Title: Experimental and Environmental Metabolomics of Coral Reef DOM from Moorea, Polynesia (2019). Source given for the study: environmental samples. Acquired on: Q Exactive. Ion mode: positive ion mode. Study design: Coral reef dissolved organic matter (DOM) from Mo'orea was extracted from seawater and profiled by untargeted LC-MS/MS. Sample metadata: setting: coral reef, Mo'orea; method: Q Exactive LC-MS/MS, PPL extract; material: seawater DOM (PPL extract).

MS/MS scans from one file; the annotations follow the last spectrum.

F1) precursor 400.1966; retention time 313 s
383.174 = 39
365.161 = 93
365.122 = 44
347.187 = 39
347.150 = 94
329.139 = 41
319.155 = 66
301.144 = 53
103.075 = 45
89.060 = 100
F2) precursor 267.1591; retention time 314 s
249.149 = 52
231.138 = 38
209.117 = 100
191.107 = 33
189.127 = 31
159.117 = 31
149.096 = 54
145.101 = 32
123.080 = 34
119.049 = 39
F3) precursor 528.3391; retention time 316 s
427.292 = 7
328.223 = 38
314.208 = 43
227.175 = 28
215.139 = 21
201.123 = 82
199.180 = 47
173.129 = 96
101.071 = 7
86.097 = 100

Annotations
F1 (400.1966): C19H30NO8+; most likely C19H26O8 as [M+NH4]+. No structure assigned. Confidence 0.92.
Peak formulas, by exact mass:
  347.150: C19H23O6+
  329.139: C19H21O5+
  319.155: C18H23O5+
  301.144: C18H21O4+
  103.075: C5H11O2+
  89.060: C4H9O2+
F2 (267.1591): The ion is C15H23O4+. Confidence 1.00.
Peak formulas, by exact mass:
  249.149: C15H21O3+
  231.138: C15H19O2+
  209.117: C12H17O3+
  191.107: C12H15O2+
  189.127: C13H17O+
  159.117: C12H15+
  149.096: C10H13O+
  145.101: C11H13+
  123.080: C8H11O+
  119.049: C8H7O+
F3 (528.3391): C25H46N5O7+; most likely C25H45N5O7 as [M+H]+. No structure assigned. Class: Carboxylic acids and derivatives. Confidence 0.97.
Peak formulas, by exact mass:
  427.292: C21H39N4O5+
  328.223: C16H30N3O4+
  314.208: C15H28N3O4+
  227.175: C12H23N2O2+
  215.139: C10H19N2O3+
  201.123: C9H17N2O3+
  199.180: C11H23N2O+
  173.129: C8H17N2O2+
  101.071: C4H9N2O+
  86.097: C5H12N+
